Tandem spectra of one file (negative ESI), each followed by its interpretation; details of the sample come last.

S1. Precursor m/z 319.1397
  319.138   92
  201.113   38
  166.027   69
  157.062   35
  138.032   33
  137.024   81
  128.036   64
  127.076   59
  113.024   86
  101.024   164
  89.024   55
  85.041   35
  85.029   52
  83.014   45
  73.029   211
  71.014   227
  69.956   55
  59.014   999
Ion formula C14H23O8-; adduct and structure open. (p = 1.00). Energy setting: 27.5.
Annotated peaks: 59.014 C2H3O2-; 71.014 C3H3O2-; 73.029 C3H5O2-; 83.014 C4H3O2-; 85.029 C4H5O2-; 89.024 C3H5O3-; 101.024 C4H5O3-; 113.024 C5H5O3-; 127.076 C7H11O2-; 137.024 C7H5O3-; 319.138 precursor

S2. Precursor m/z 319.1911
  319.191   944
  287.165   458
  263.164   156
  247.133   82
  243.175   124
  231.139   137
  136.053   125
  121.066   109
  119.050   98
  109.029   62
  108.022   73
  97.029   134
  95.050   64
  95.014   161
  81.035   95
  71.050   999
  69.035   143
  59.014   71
C19H27O4-; most likely C19H28O4 as [M-H]-. No structure assigned. Class: Fatty Acyls. (p = 1.00). Energy setting: 27.5.
Annotated peaks: 59.014 C2H3O2-; 69.035 C4H5O-; 71.050 C4H7O-; 81.035 C5H5O-; 95.014 C5H3O2-; 95.050 C6H7O-; 97.029 C5H5O2-; 109.029 C6H5O2-; 119.050 C8H7O-; 121.066 C8H9O-; 136.053 C8H8O2-•; 231.139 C15H19O2- loss of C4H8O2; 243.175 C17H23O- loss of C2H4O3; 287.165 C18H23O3- loss of CH4O; 319.191 precursor

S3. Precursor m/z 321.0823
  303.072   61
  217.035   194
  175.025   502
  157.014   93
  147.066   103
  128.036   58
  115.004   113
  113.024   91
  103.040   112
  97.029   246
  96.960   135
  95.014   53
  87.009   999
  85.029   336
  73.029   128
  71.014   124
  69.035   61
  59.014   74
C12H17O10-; most likely C12H18O10 as [M-H]-. No structure assigned. (p = 0.99). Energy setting: 27.5.
Annotated peaks: 59.014 C2H3O2-; 69.035 C4H5O-; 71.014 C3H3O2-; 73.029 C3H5O2-; 85.029 C4H5O2-; 87.009 C3H3O3-; 95.014 C5H3O2-; 97.029 C5H5O2-; 103.040 C4H7O3-; 113.024 C5H5O3-; 115.004 C4H3O4-; 147.066 C6H11O4-; 157.014 C6H5O5-; 175.025 C6H7O6-; 217.035 C8H9O7-; 303.072 C12H15O9- loss of H2O
Chance of each structure for C12H18O10 [M-H]-: 18% Lepidimoic acid, CC1OC(O)C(OC2OC(C(=O)O)=CC(O)C2O)C(O)C1O; 6% CC(O)C(O)C(O)C(C=O)OC1OC(C(=O)O)=CC(O)C1O; 6% CC(O)C1OC(O)C(OC2OC(C(=O)O)=CC(O)C2O)C1O; 3% O=C1OC(C(O)CO)C(O)=C1OC1OC(CO)C(O)CC1O; 67% other

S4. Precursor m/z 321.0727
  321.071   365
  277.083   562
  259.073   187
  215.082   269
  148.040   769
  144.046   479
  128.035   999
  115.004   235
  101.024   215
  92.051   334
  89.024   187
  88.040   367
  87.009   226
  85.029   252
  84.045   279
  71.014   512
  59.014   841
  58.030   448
C14H13N2O7-; most likely C14H14N2O7 as [M-H]-. No structure assigned. (p = 0.81). Energy setting: 27.5.
Annotated peaks: 58.030 C2H4NO-; 59.014 C2H3O2-; 71.014 C3H3O2-; 84.045 C4H6NO-; 85.029 C4H5O2-; 87.009 C3H3O3-; 88.040 C3H6NO2-; 89.024 C3H5O3-; 92.051 C6H6N-; 101.024 C4H5O3-; 115.004 C4H3O4-; 128.035 C5H6NO3-; 144.046 C9H6NO-; 148.040 C8H6NO2-; 215.082 C12H11N2O2-; 259.073 C13H11N2O4- loss of CH2O3; 277.083 C13H13N2O5- loss of CO2; 321.071 precursor
Chance of each structure for C14H14N2O7 [M-H]-: 14% O=C(O)CC(NC(=O)CC1(O)C(=O)Nc2ccccc21)C(=O)O; 7% O=C(O)CCC(NC(=O)C=Cc1ccc([N+](=O)[O-])cc1)C(=O)O; 4% O=C(O)CCC(NC(=O)C=Cc1cccc([N+](=O)[O-])c1)C(=O)O (in silico); 75% other

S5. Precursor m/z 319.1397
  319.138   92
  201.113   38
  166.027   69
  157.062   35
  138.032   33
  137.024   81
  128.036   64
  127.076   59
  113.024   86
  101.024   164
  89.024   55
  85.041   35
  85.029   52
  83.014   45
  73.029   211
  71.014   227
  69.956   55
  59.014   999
Ion formula C14H23O8-; adduct and structure open. (p = 1.00). Energy setting: 27.5.
Annotated peaks: 59.014 C2H3O2-; 71.014 C3H3O2-; 73.029 C3H5O2-; 83.014 C4H3O2-; 85.029 C4H5O2-; 89.024 C3H5O3-; 101.024 C4H5O3-; 113.024 C5H5O3-; 127.076 C7H11O2-; 137.024 C7H5O3-; 319.138 precursor

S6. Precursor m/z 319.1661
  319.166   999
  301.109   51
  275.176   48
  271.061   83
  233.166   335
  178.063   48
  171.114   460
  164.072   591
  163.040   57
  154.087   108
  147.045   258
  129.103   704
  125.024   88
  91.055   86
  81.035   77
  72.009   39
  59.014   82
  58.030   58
Ion formula C17H23N2O4-; adduct and structure open. Class: Carboxylic acids and derivatives. (p = 1.00). Energy setting: 27.5.
Annotated peaks: 58.030 C2H4NO-; 59.014 C2H3O2-; 72.009 C2H2NO2-; 81.035 C5H5O-; 91.055 C7H7-; 125.024 C6H5O3-; 129.103 C6H13N2O-; 147.045 C9H7O2-; 154.087 C8H12NO2-; 163.040 C9H7O3-; 164.072 C9H10NO2-; 171.114 C8H15N2O2-; 233.166 C14H21N2O- loss of C3H2O3; 319.166 precursor

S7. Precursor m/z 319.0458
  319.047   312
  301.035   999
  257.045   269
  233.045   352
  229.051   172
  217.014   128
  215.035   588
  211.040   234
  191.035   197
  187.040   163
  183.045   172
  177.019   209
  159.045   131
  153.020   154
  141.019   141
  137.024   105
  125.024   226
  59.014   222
C15H11O8-; most likely C15H12O8 as [M-H]-. No structure assigned. (p = 0.99). Energy setting: 27.5.
Annotated peaks: 59.014 C2H3O2-; 125.024 C6H5O3-; 137.024 C7H5O3-; 141.019 C6H5O4-; 153.020 C7H5O4-; 159.045 C10H7O2-; 177.019 C9H5O4-; 183.045 C12H7O2-; 187.040 C11H7O3-; 191.035 C10H7O4-; 211.040 C13H7O3-; 215.035 C12H7O4-; 229.051 C13H9O4- loss of C2H2O4; 233.045 C12H9O5- loss of C3H2O3; 257.045 C14H9O5- loss of CH2O3; 301.035 C15H9O7- loss of H2O; 319.047 precursor

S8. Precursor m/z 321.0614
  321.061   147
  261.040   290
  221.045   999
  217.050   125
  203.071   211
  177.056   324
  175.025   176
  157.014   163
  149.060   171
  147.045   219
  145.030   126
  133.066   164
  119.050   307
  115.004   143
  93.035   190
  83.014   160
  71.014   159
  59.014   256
Ion formula C15H13O8-; adduct and structure open. (p = 1.00). Energy setting: 27.5.
Annotated peaks: 59.014 C2H3O2-; 71.014 C3H3O2-; 83.014 C4H3O2-; 93.035 C6H5O-; 115.004 C4H3O4-; 119.050 C8H7O-; 133.066 C9H9O-; 145.030 C9H5O2-; 147.045 C9H7O2-; 149.060 C9H9O2-; 157.014 C6H5O5-; 175.025 C6H7O6-; 177.056 C10H9O3-; 203.071 C12H11O3-; 217.050 C12H9O4-; 221.045 C11H9O5-; 261.040 C13H9O6- loss of C2H4O2; 321.061 precursor

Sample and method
Organism listed for the study: Robinia pseudoacacia
MS platform: Q Exactive
Dataset: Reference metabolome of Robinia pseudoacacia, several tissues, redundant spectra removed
